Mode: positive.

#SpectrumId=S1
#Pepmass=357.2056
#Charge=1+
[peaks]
67.0549, 2
81.0704, 5 "C6H9+"
83.0132, 2
91.0547, 3
93.0703, 4
95.0859, 3
105.0701, 3
107.0857, 6 "C8H11+"
109.0650, 4 "C7H9O+"
109.1014, 3
123.1169, 20 "C9H15+"
133.1011, 3
135.1167, 4 "C10H15+"
137.0596, 6 "C8H9O2+"
153.0546, 3
165.0545, 100 "C9H9O3+"
166.0578, 3
179.0337, 30 "C9H7O4+"
179.0696, 8 "C10H11O3+"
197.0443, 17
205.0855, 2
219.1012, 9 "C13H15O3+"
231.1012, 5 "C14H15O3+"
235.0961, 52 "C13H15O4+"
236.0992, 2
237.1118, 8 "C13H17O4+"
287.1637, 78 "C18H23O3+"
288.1669, 4
301.1430, 3
339.1948, 4
357.2054, 49 "C22H29O4+ precursor"
Result: The ion is C22H29O4+. CE 27.5.

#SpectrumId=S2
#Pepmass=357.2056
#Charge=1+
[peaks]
81.0704, 4 "C6H9+"
91.0548, 2
93.0704, 3
95.0859, 3
105.0702, 3
107.0859, 4 "C8H11+"
109.0652, 4 "C7H9O+"
109.1012, 2
123.1169, 14 "C9H15+"
133.1010, 4 "C10H13+"
137.0597, 6 "C8H9O2+"
153.0546, 4 "C8H9O3+"
165.0546, 100 "C9H9O3+"
166.0576, 2
179.0701, 9 "C10H11O3+"
205.0856, 2
207.1013, 4
219.1014, 9 "C13H15O3+"
231.1013, 4 "C14H15O3+"
237.1118, 9 "C13H17O4+"
287.1638, 87 "C18H23O3+"
288.1670, 5
339.1953, 3
357.2055, 27 "C22H29O4+ precursor"
Result: The ion is C22H29O4+. CE 27.5.

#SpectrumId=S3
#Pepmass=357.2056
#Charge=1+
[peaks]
81.0705, 3
109.0651, 3
123.1169, 14 "C9H15+"
137.0596, 6 "C8H9O2+"
165.0546, 100 "C9H9O3+"
166.0579, 2
287.1638, 75 "C18H23O3+"
288.1671, 5
357.2056, 9 "C22H29O4+ precursor"
Result: The ion is C22H29O4+. CE 27.5.

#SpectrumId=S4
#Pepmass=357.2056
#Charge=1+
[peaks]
67.0549, 4 "C5H7+"
69.0706, 48 "C5H9+"
81.0704, 4 "C6H9+"
83.0133, 8 "C4H3O2+"
91.0546, 6 "C7H7+"
93.0704, 5 "C7H9+"
95.0859, 15 "C7H11+"
105.0702, 15 "C8H9+"
107.0858, 15 "C8H11+"
109.1014, 4
119.0856, 4
121.1013, 14 "C9H13+"
133.1011, 19 "C10H13+"
145.1012, 7 "C11H13+"
169.0494, 79 "C8H9O4+"
173.0959, 53 "C12H13O+"
175.1116, 6 "C12H15O+"
177.0544, 6 "C10H9O3+"
195.0651, 7 "C10H11O4+"
219.1009, 7 "C13H15O3+"
229.1218, 6 "C15H17O2+"
233.0804, 4 "C13H13O4+"
237.1106, 8
241.0856, 10 "C15H13O3+"
243.1381, 4
247.0963, 17 "C14H15O4+"
265.1219, 5
271.1324, 7 "C17H19O3+"
273.1114, 4 "C16H17O4+"
283.1327, 10 "C18H19O3+"
287.1273, 4
289.1430, 100 "C17H21O4+"
290.1463, 5
321.1844, 4 "C22H25O2+"
339.1951, 15 "C22H27O3+"
357.2054, 57 "C22H29O4+ precursor"
Result: The ion is C22H29O4+. CE 27.5.

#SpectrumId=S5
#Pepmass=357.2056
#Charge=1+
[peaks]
57.0707, 5 "C4H9+"
67.0550, 3 "C5H7+"
79.0548, 2
81.0705, 2
83.0133, 6 "C4H3O2+"
91.0547, 6 "C7H7+"
93.0703, 4 "C7H9+"
95.0860, 8 "C7H11+"
105.0702, 12 "C8H9+"
107.0858, 12 "C8H11+"
109.0651, 2
109.1015, 2
121.1013, 8 "C9H13+"
131.0856, 2
133.1012, 17 "C10H13+"
135.0804, 3 "C9H11O+"
145.1012, 3 "C11H13+"
163.0753, 4 "C10H11O2+"
165.0547, 4 "C9H9O3+"
173.0960, 4 "C12H13O+"
175.1116, 4 "C12H15O+"
177.0551, 3 "C10H9O3+"
177.0909, 9 "C11H13O2+"
191.1065, 6 "C12H15O2+"
201.0909, 4 "C13H13O2+"
219.1014, 56 "C13H15O3+"
235.0961, 5 "C13H15O4+"
237.1118, 63 "C13H17O4+"
263.1270, 3 "C15H19O4+"
283.1329, 7 "C18H19O3+"
297.1487, 4 "C19H21O3+"
301.1436, 3 "C18H21O4+"
315.1585, 5 "C19H23O4+"
321.1849, 3 "C22H25O2+"
339.1953, 14 "C22H27O3+"
357.2055, 100 "C22H29O4+ precursor"
Result: The ion is C22H29O4+. CE 27.5.

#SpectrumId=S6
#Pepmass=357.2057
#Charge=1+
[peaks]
57.0707, 5 "C4H9+"
67.0550, 3 "C5H7+"
79.0548, 3 "C6H7+"
81.0705, 3 "C6H9+"
83.0132, 4 "C4H3O2+"
91.0547, 7 "C7H7+"
93.0704, 4 "C7H9+"
95.0859, 6 "C7H11+"
105.0702, 15 "C8H9+"
107.0858, 17 "C8H11+"
109.0652, 2 "C7H9O+"
109.1014, 3 "C8H13+"
119.0856, 2 "C9H11+"
121.1013, 3 "C9H13+"
133.1012, 16 "C10H13+"
145.1010, 3 "C11H13+"
163.0751, 3 "C10H11O2+"
165.0546, 7 "C9H9O3+"
173.0958, 3 "C12H13O+"
175.1116, 5 "C12H15O+"
177.0548, 4 "C10H9O3+"
177.0908, 7 "C11H13O2+"
191.1064, 4 "C12H15O2+"
201.0907, 3 "C13H13O2+"
219.1014, 42 "C13H15O3+"
235.0959, 3 "C13H15O4+"
237.1117, 46 "C13H17O4+"
263.1271, 5 "C15H19O4+"
283.1329, 5 "C18H19O3+"
287.1641, 4 "C18H23O3+"
297.1488, 5 "C19H21O3+"
301.1424, 3
315.1589, 7 "C19H23O4+"
321.1842, 2 "C22H25O2+"
339.1951, 14 "C22H27O3+"
357.2055, 100 "C22H29O4+ precursor"
Result: The ion is C22H29O4+. CE 27.5.

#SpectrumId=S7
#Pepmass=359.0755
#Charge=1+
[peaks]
55.0186, 5 "C3H3O+"
68.9977, 8 "C3HO2+"
69.0342, 5 "C4H5O+"
81.0340, 8 "C5H5O+"
91.0545, 7 "C7H7+"
121.0285, 38 "C7H5O2+"
127.0389, 16 "C6H7O3+"
131.0491, 7 "C9H7O+"
135.0440, 5 "C8H7O2+"
137.0231, 49 "C7H5O3+"
147.0438, 8 "C9H7O2+"
149.0231, 9 "C8H5O3+"
153.0180, 9 "C7H5O4+"
163.0388, 11 "C9H7O3+"
165.0181, 13 "C8H5O4+"
175.0388, 8 "C10H7O3+"
183.0286, 10 "C8H7O5+"
189.0178, 13
191.0334, 10 "C10H7O4+"
203.0336, 23 "C11H7O4+"
207.0285, 12 "C10H7O5+"
215.0334, 7 "C12H7O4+"
219.0284, 7 "C11H7O5+"
231.0284, 46 "C12H7O5+"
249.0390, 27 "C12H9O6+"
253.0499, 7 "C15H9O4+"
273.0388, 15 "C14H9O6+"
275.0543, 15 "C14H11O6+"
281.0438, 10 "C16H9O5+"
299.0549, 17 "C16H11O6+"
313.0700, 9 "C17H13O6+"
315.0501, 5 "C16H11O7+"
323.0543, 5 "C18H11O6+"
329.0645, 9
341.0650, 100 "C18H13O7+"
359.0751, 21 "C18H15O8+ precursor"
Result: The ion is C18H15O8+. CE 27.5.

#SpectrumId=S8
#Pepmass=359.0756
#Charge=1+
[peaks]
55.0549, 1
67.0548, 1
71.0498, 2
81.0703, 2
93.0703, 1
95.0858, 1
105.0704, 2
107.0861, 2
173.0958, 2
187.0390, 10 "C11H7O3+"
215.0338, 6 "C12H7O4+"
219.1016, 3
231.0287, 3 "C12H7O5+"
237.1115, 3
243.0287, 17 "C13H7O5+"
259.0238, 3 "C13H7O6+"
260.0312, 14 "C13H8O6+•"
261.0390, 25 "C13H9O6+"
271.0255, 3
271.0570, 2
285.1021, 2
287.0185, 5
287.0544, 3 "C15H11O6+"
289.0338, 65 "C14H9O7+"
290.0371, 1
299.0551, 1
313.0701, 6 "C17H13O6+"
341.0645, 4
341.1019, 5
359.0754, 100 "C18H15O8+ precursor"
Result: Ion C18H15O8+, likely [M+H]+ of C18H14O8; structure open. CE 27.5.

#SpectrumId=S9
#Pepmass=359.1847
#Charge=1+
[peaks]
71.0497, 7 "C4H7O+"
81.0704, 9 "C6H9+"
83.0133, 9 "C4H3O2+"
91.0547, 8 "C7H7+"
93.0703, 14 "C7H9+"
95.0859, 8 "C7H11+"
105.0702, 10 "C8H9+"
107.0857, 16 "C8H11+"
109.1014, 9 "C8H13+"
121.1011, 11 "C9H13+"
123.1169, 9 "C9H15+"
131.0856, 8 "C10H11+"
135.0805, 9 "C9H11O+"
135.1167, 8 "C10H15+"
145.1010, 10 "C11H13+"
173.0959, 32 "C12H13O+"
177.0546, 8 "C10H9O3+"
177.0907, 12 "C11H13O2+"
179.0703, 9 "C10H11O3+"
191.1066, 8 "C12H15O2+"
195.0651, 12 "C10H11O4+"
203.1064, 17 "C13H15O2+"
205.0857, 29 "C12H13O3+"
219.1012, 38 "C13H15O3+"
223.0958, 23 "C12H15O4+"
231.1012, 21 "C14H15O3+"
237.1116, 40 "C13H17O4+"
249.1119, 54 "C14H17O4+"
271.1323, 11 "C17H19O3+"
285.1482, 8 "C18H21O3+"
289.1430, 24 "C17H21O4+"
299.1633, 8 "C19H23O3+"
323.1638, 17 "C21H23O3+"
341.1746, 49 "C21H25O4+"
341.2110, 8
359.1841, 100 "C21H27O5+ precursor"
Result: The ion is C21H27O5+. CE 27.5.

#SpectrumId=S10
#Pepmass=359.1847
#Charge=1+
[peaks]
67.0550, 10 "C5H7+"
69.0706, 15 "C5H9+"
81.0704, 8 "C6H9+"
91.0545, 15 "C7H7+"
93.0703, 40 "C7H9+"
105.0702, 12 "C8H9+"
107.0859, 11 "C8H11+"
109.1011, 8 "C8H13+"
121.1011, 9 "C9H13+"
123.1170, 10 "C9H15+"
133.0647, 9 "C9H9O+"
135.1166, 9 "C10H15+"
143.0854, 8 "C11H11+"
145.1012, 14 "C11H13+"
165.0555, 9 "C9H9O3+"
169.0493, 18 "C8H9O4+"
171.0802, 100 "C12H11O+"
173.0958, 18 "C12H13O+"
191.0702, 19 "C11H11O3+"
201.1273, 11 "C14H17O+"
205.0855, 8 "C12H13O3+"
213.0916, 7 "C14H13O2+"
219.1013, 28 "C13H15O3+"
229.1220, 11 "C15H17O2+"
231.1009, 10 "C14H15O3+"
237.1110, 32
247.0947, 8
249.1117, 13 "C14H17O4+"
267.1206, 14
271.1324, 21 "C17H19O3+"
283.1325, 63 "C18H19O3+"
289.1431, 11 "C17H21O4+"
301.1423, 10
323.1639, 14 "C21H23O3+"
341.1745, 62 "C21H25O4+"
359.1840, 53 "C21H27O5+ precursor"
Result: The ion is C21H27O5+. CE 27.5.

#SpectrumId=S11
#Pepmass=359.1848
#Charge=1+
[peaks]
55.0550, 4
71.0499, 11 "C4H7O+"
81.0704, 3
83.0497, 3
91.0548, 4
93.0703, 5 "C7H9+"
99.0445, 7 "C5H7O2+"
105.0702, 19 "C8H9+"
107.0858, 5 "C8H11+"
111.0444, 28 "C6H7O2+"
119.0858, 4 "C9H11+"
121.1013, 3
131.0857, 4
145.1011, 33 "C11H13+"
147.1165, 3
149.0600, 5 "C9H9O2+"
151.0757, 4
169.0859, 6 "C9H13O3+"
173.0962, 6 "C12H13O+"
182.1093, 3
189.1271, 5 "C13H17O+"
191.1066, 17 "C12H15O2+"
197.1323, 7 "C15H17+"
201.0908, 12 "C13H13O2+"
211.1116, 9 "C15H15O+"
219.1015, 4 "C13H15O3+"
227.1065, 4
237.1114, 4
243.1379, 100 "C16H19O2+"
244.1420, 6
271.1335, 7 "C17H19O3+"
289.1430, 16 "C17H21O4+"
313.1796, 45 "C20H25O3+"
315.1953, 17 "C20H27O3+"
341.1738, 5 "C21H25O4+"
359.1844, 27 "C21H27O5+ precursor"
Result: The ion is C21H27O5+. CE 27.5.

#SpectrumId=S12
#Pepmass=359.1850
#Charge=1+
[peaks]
67.0550, 10 "C5H7+"
69.0705, 11 "C5H9+"
71.0499, 24 "C4H7O+"
79.0549, 9 "C6H7+"
81.0705, 13 "C6H9+"
91.0546, 9 "C7H7+"
93.0703, 20 "C7H9+"
95.0860, 13 "C7H11+"
105.0702, 18 "C8H9+"
107.0858, 16 "C8H11+"
119.0856, 12 "C9H11+"
121.1014, 17 "C9H13+"
123.1169, 11 "C9H15+"
133.1011, 13 "C10H13+"
135.1168, 13 "C10H15+"
137.0594, 13 "C8H9O2+"
145.1011, 20 "C11H13+"
173.0957, 16 "C12H13O+"
177.0903, 9 "C11H13O2+"
197.1325, 16 "C15H17+"
201.0909, 10 "C13H13O2+"
207.1012, 12 "C12H15O3+"
215.1428, 23 "C15H19O+"
219.1014, 41 "C13H15O3+"
225.1294, 10
231.1016, 17 "C14H15O3+"
237.1118, 33 "C13H17O4+"
243.1378, 100 "C16H19O2+"
265.1064, 10 "C14H17O5+"
271.1323, 22 "C17H19O3+"
289.1432, 66 "C17H21O4+"
301.1430, 13 "C18H21O4+"
313.1792, 25 "C20H25O3+"
341.1736, 16
341.2112, 11
359.1841, 72 "C21H27O5+ precursor"
Result: The ion is C21H27O5+. CE 27.5.

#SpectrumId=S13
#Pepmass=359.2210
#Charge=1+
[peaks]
57.0343, 3
83.0133, 3
93.0703, 4 "C7H9+"
107.0858, 6 "C8H11+"
123.1170, 4
135.0804, 4
135.1167, 8 "C10H15+"
145.1012, 2
149.0959, 2
163.0752, 4
173.0959, 2
176.0831, 2
177.0909, 10 "C11H13O2+"
191.1064, 6 "C12H15O2+"
201.0908, 4
219.1013, 58 "C13H15O3+"
220.1047, 2
225.1118, 3
237.1118, 100 "C13H17O4+"
238.1152, 5
359.2212, 20 "C22H31O4+ precursor"
Result: The ion is C22H31O4+. CE 27.5.

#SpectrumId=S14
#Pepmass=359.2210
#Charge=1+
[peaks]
57.0343, 4
67.0549, 2
69.0706, 3
81.0704, 6 "C6H9+"
83.0132, 5 "C4H3O2+"
91.0546, 3
93.0703, 8 "C7H9+"
107.0858, 9 "C8H11+"
109.1014, 3
123.1169, 14 "C9H15+"
135.0803, 6 "C9H11O+"
135.1167, 12 "C10H15+"
145.1008, 3
149.0959, 3
153.0545, 3
163.0388, 6 "C9H7O3+"
163.0753, 5 "C10H11O2+"
163.1115, 2
165.0548, 2
173.0961, 4 "C12H13O+"
177.0908, 13 "C11H13O2+"
181.0492, 3
191.1064, 9 "C12H15O2+"
201.0908, 5 "C13H13O2+"
219.1013, 77 "C13H15O3+"
220.1046, 3
225.1115, 4
237.1118, 100 "C13H17O4+"
238.1152, 4
251.1277, 3
257.1168, 3
275.1275, 3
285.1481, 3
303.1588, 8 "C18H23O4+"
341.2107, 5 "C22H29O3+"
359.2211, 42 "C22H31O4+ precursor"
Result: The ion is C22H31O4+. CE 27.5.

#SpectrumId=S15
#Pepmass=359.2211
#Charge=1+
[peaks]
57.0707, 9 "C4H9+"
79.0548, 2
123.1168, 5 "C9H15+"
135.0439, 9 "C8H7O2+"
163.0388, 37 "C9H7O3+"
177.0547, 4 "C10H9O3+"
181.0494, 20 "C9H9O4+"
217.0858, 5 "C13H13O3+"
219.1014, 100 "C13H15O3+"
220.1047, 5
235.0960, 4
237.1130, 4 "C13H17O4+"
275.1638, 40 "C17H23O3+"
276.1673, 3
285.1480, 6 "C18H21O3+"
303.1585, 2
341.2104, 5 "C22H29O3+"
359.2206, 15 "C22H31O4+ precursor"
Result: Ion C22H31O4+, likely [M+H]+ of C22H30O4; structure open. CE 27.5.

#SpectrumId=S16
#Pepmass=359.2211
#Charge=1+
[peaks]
57.0343, 3
79.0548, 2
83.0132, 4 "C4H3O2+"
91.0546, 4
93.0703, 10 "C7H9+"
107.0858, 15 "C8H11+"
123.1168, 2
135.0804, 6 "C9H11O+"
135.1167, 17 "C10H15+"
145.1011, 2
149.0959, 2
153.0547, 3
163.0753, 5 "C10H11O2+"
163.1116, 2
173.0960, 3
176.0830, 2
177.0909, 12 "C11H13O2+"
191.1064, 7 "C12H15O2+"
201.0908, 4 "C13H13O2+"
219.1013, 63 "C13H15O3+"
220.1048, 3
225.1118, 5 "C12H17O4+"
237.1118, 100 "C13H17O4+"
238.1151, 5
341.2106, 3
359.2211, 20 "C22H31O4+ precursor"
Result: The ion is C22H31O4+. CE 27.5.

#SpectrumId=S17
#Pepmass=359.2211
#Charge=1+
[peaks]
57.0707, 4
79.0548, 3
81.0704, 5 "C6H9+"
83.0133, 4 "C4H3O2+"
91.0546, 4
93.0703, 13 "C7H9+"
107.0857, 9 "C8H11+"
109.1015, 4 "C8H13+"
121.0648, 3
123.1169, 8 "C9H15+"
135.0805, 4 "C9H11O+"
135.1167, 13 "C10H15+"
145.1010, 3
163.0752, 6 "C10H11O2+"
173.0958, 4
177.0546, 8 "C10H9O3+"
177.0909, 12 "C11H13O2+"
191.0703, 4 "C11H11O3+"
191.1064, 7 "C12H15O2+"
201.0907, 5 "C13H13O2+"
204.0777, 4
205.0856, 4 "C12H13O3+"
219.0654, 5 "C12H11O4+"
219.1013, 66 "C13H15O3+"
220.1044, 3
225.1118, 4 "C12H17O4+"
233.1169, 10 "C14H17O3+"
237.1118, 100 "C13H17O4+"
238.1155, 4
251.1275, 14 "C14H19O4+"
257.1168, 12 "C16H17O3+"
275.1276, 17 "C16H19O4+"
285.1481, 4
303.1585, 11 "C18H23O4+"
341.2107, 9 "C22H29O3+"
359.2211, 88 "C22H31O4+ precursor"
Result: The ion is C22H31O4+. CE 27.5.

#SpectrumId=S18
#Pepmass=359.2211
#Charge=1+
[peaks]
57.0707, 4
67.0549, 3
69.0705, 2
79.0547, 2
81.0705, 22 "C6H9+"
83.0132, 2
93.0703, 3
95.0859, 4 "C7H11+"
107.0857, 4 "C8H11+"
123.1169, 100 "C9H15+"
124.1205, 3
135.0804, 3
135.1168, 7 "C10H15+"
163.0751, 3
165.0544, 2
177.0909, 6 "C11H13O2+"
191.1064, 5 "C12H15O2+"
201.0907, 4 "C13H13O2+"
219.1014, 41 "C13H15O3+"
237.1119, 56 "C13H17O4+"
238.1154, 3
243.1013, 6 "C15H15O3+"
257.1168, 3
261.1117, 3
275.1273, 2
341.2109, 3
359.2212, 87 "C22H31O4+ precursor"
Result: The ion is C22H31O4+. CE 27.5.

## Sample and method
Study organism: Hypericum longistylum
Acquired on: Q Exactive
Dataset: Reference metabolome of Hypericum longistylum, several tissues, redundant spectra removed
